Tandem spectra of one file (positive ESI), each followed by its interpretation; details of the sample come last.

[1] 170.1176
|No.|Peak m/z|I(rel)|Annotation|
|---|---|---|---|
|1|55.019|8|C3H3O+|
|2|55.055|44|C4H7+|
|3|57.071|15||
|4|67.055|25|C5H7+|
|5|69.034|10|C4H5O+|
|6|69.070|7|C5H9+|
|7|79.055|39|C6H7+ (loss of C3H9NO2)|
|8|81.070|16|C6H9+ (loss of C3H7NO2)|
|9|83.086|80|C6H11+ (loss of C3H5NO2)|
|10|86.061|16|C4H8NO+ (loss of C5H8O)|
|11|93.070|18|C7H9+ (loss of C2H7NO2)|
|12|97.102|100|C7H13+ (loss of C2H3NO2)|
|13|100.076|8||
|14|100.112|14|C6H14N+ (loss of C3H2O2)|
|15|107.086|75|C8H11+ (loss of CH5NO2)|
|16|109.102|10||
|17|124.112|40|C8H14N+ (loss of CH2O2)|
|18|125.096|77|C8H13O+ (loss of CH3NO)|
|19|135.080|29|C9H11O+ (loss of H2O + NH3)|
|20|142.123|23||
|21|153.091|12||
|22|170.118|35|C9H16NO2+ precursor|
Identity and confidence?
Level 3: related to the [M+H-H2O]+ ion of Azelaic acid, O=C(O)CCCCCCCC(=O)O, with +HN -O (-0.9840 Da). Ion formula C9H16NO2+. Treat the relationship as a lead only. Eluted at 289 s.

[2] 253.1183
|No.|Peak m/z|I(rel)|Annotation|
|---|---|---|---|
|1|119.086|1||
|2|133.076|5|C8H9N2+|
|3|134.084|3||
|4|145.076|2||
|5|147.055|5|C8H7N2O+|
|6|147.080|1||
|7|161.071|53|C9H9N2O+ (loss of C3H8O3)|
|8|162.079|1||
|9|175.075|1||
|10|189.066|10|C10H9N2O2+ (loss of C2H8O2)|
|11|193.098|20|C10H13N2O2+ (loss of C2H4O2)|
|12|194.105|19|C10H14N2O2+•|
|13|221.092|22|C11H13N2O3+ (loss of CH4O)|
|14|253.118|100|C12H17N2O4+ precursor|
Annotation?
Ion C12H17N2O4+, likely [M+H]+ of C12H16N2O4; structure open. (p = 0.99). Eluted at 290 s.
Ranked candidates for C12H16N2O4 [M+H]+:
11% methyl 3-[5-(3-methoxy-3-oxopropyl)pyrazin-2-yl]propanoate, COC(=O)CCc1cnc(CCC(=O)OC)cn1
89% other

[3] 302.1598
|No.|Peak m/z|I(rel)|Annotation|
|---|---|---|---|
|1|56.050|2||
|2|69.034|63|C4H5O+|
|3|69.070|11|C5H9+|
|4|84.045|83|C4H6NO+|
|5|85.029|3||
|6|87.045|18|C4H7O2+|
|7|97.065|28|C6H9O+|
|8|102.055|100|C4H8NO2+|
|9|103.040|4|C4H7O3+|
|10|120.066|5|C4H10NO3+|
|11|130.050|3||
|12|146.045|5|C5H8NO4+|
|13|152.107|4||
|14|180.102|5|C10H14NO2+|
|15|198.113|24|C10H16NO3+|
|16|206.102|2||
|17|216.123|12|C10H18NO4+ (loss of C4H6O2)|
|18|284.151|3||
|19|302.161|9|C14H24NO6+ precursor|
What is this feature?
Composition C14H24NO6+; not identified further. (p = 1.00). Eluted at 296 s.

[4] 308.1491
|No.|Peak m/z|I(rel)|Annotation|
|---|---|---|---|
|1|74.097|5|C4H12N+|
|2|105.070|4||
|3|111.045|4|C6H7O2+|
|4|138.091|10|C8H12NO+|
|5|139.039|6|C7H7O3+|
|6|150.091|59|C9H12NO+|
|7|153.055|8|C8H9O3+|
|8|188.108|4||
|9|202.122|16|C13H16NO+|
|10|216.104|5||
|11|218.754|6||
|12|220.101|4||
|13|230.118|24|C14H16NO2+ (loss of C2H6O3)|
|14|234.076|4||
|15|234.115|4||
|16|244.100|4||
|17|248.130|8||
|18|258.112|100|C15H16NO3+ (loss of CH6O2)|
|19|262.145|9|C15H20NO3+ (loss of CH2O2)|
|20|276.123|39|C15H18NO4+ (loss of CH4O)|
|21|290.141|7||
|22|308.149|52|C16H22NO5+ precursor|
What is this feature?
Ion C16H22NO5+, likely [M+H]+ of C16H21NO5; structure open. (p = 0.90). Eluted at 300 s.

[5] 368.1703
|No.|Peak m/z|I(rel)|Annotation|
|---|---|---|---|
|1|57.071|8|C4H9+|
|2|74.097|100||
|3|81.070|6|C6H9+|
|4|95.086|13|C7H11+|
|5|109.065|6|C7H9O+|
|6|145.101|9|C11H13+|
|7|157.101|10|C12H13+|
|8|175.112|6|C12H15O+|
|9|185.096|13|C13H13O+|
|10|217.123|8|C14H17O2+|
|11|245.118|9|C15H17O3+|
|12|260.201|7||
|13|262.143|7||
|14|276.160|7|C16H22NO3+ (loss of C2H4O4)|
|15|277.142|7||
|16|280.154|9||
|17|287.129|8|C17H19O4+ (loss of CH7NO3)|
|18|305.138|14||
|19|322.167|6||
|20|333.132|8||
|21|336.144|6|C17H22NO6+ (loss of CH4O)|
|22|351.145|11|C18H23O7+ (loss of NH3)|
Best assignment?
Ion formula probably C18H26NO7+. (p = 0.84). Eluted at 308 s.

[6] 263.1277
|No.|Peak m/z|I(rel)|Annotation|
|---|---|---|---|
|1|105.070|36|C8H9+|
|2|119.086|38|C9H11+|
|3|131.086|35|C10H11+|
|4|133.101|44|C10H13+|
|5|143.086|42|C11H11+|
|6|145.102|38|C11H13+|
|7|147.081|54|C10H11O+|
|8|157.101|58|C12H13+|
|9|161.060|35|C10H9O2+|
|10|161.096|58|C11H13O+|
|11|171.117|45|C13H15+ (loss of C2H4O4)|
|12|175.075|60|C11H11O2+ (loss of C4H8O2)|
|13|175.112|75|C12H15O+ (loss of C3H4O3)|
|14|189.090|50||
|15|189.127|46|C13H17O+ (loss of C2H2O3)|
|16|199.112|41|C14H15O+ (loss of CH2O2 + H2O)|
|17|203.070|54|C12H11O3+ (loss of C3H8O)|
|18|203.107|92|C13H15O2+ (loss of C2H4O2)|
|19|217.086|38|C13H13O3+ (loss of C2H6O)|
|20|217.122|85|C14H17O2+ (loss of CH2O2)|
|21|245.116|45||
|22|263.128|100|C15H19O4+ precursor|
Best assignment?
Composition C15H19O4+; not identified further. (p = 1.00). Eluted at 308 s.

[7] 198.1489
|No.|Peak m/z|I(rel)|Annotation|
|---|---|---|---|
|1|57.071|14|C4H9+|
|2|67.055|21|C5H7+|
|3|69.071|100|C5H9+|
|4|79.055|21|C6H7+|
|5|81.070|26|C6H9+|
|6|83.086|20|C6H11+|
|7|86.061|12|C4H8NO+|
|8|93.070|40|C7H9+|
|9|95.086|23|C7H11+|
|10|97.065|34|C6H9O+|
|11|100.076|21|C5H10NO+ (loss of C6H10O)|
|12|107.086|39|C8H11+ (loss of C3H9NO2)|
|13|109.102|15|C8H13+ (loss of C3H7NO2)|
|14|111.081|14|C7H11O+ (loss of C4H9NO)|
|15|111.117|21|C8H15+ (loss of C3H5NO2)|
|16|114.092|15|C6H12NO+ (loss of C5H8O)|
|17|121.101|10|C9H13+ (loss of C2H7NO2)|
|18|135.117|100|C10H15+ (loss of CH5NO2)|
|19|152.143|76|C10H18N+ (loss of CH2O2)|
|20|153.127|42|C10H17O+ (loss of CH3NO)|
|21|170.154|23|C10H20NO+ (loss of CO)|
|22|198.149|94|C11H20NO2+ precursor|
What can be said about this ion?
Composition C11H20NO2+; not identified further. (p = 1.00). Eluted at 309 s.

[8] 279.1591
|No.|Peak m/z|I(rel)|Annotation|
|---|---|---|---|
|1|93.070|5|C7H9+|
|2|111.081|5|C7H11O+|
|3|131.085|5|C10H11+|
|4|135.080|6|C9H11O+|
|5|145.101|6|C11H13+|
|6|159.080|7|C11H11O+|
|7|159.117|7|C12H15+|
|8|167.070|10|C9H11O3+|
|9|173.096|10|C12H13O+|
|10|177.091|5|C11H13O2+|
|11|185.081|11|C9H13O4+ (loss of C7H10)|
|12|187.112|6|C13H15O+ (loss of C3H8O3)|
|13|191.107|8|C12H15O2+ (loss of C4H8O2)|
|14|201.091|6|C13H13O2+ (loss of C3H10O2)|
|15|205.121|6||
|16|215.107|6|C14H15O2+ (loss of C2H8O2)|
|17|219.103|9|C13H15O3+ (loss of C3H8O)|
|18|219.138|100|C14H19O2+ (loss of C2H4O2)|
|19|233.117|9||
|20|261.113|5||
|21|261.148|7|C16H21O3+ (loss of H2O)|
|22|279.160|13|C16H23O4+ precursor|
What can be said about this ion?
Composition C16H23O4+; not identified further. (p = 1.00). Eluted at 310 s.

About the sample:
Source given for the study: environmental samples
Instrument: Q Exactive HF
Preparation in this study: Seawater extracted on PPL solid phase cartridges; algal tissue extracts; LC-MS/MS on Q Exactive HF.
Water position: Mid_water
Setting: kelp forest site 2
Material: seawater dissolved organic matter
Extract: PPL solid phase extraction
Study: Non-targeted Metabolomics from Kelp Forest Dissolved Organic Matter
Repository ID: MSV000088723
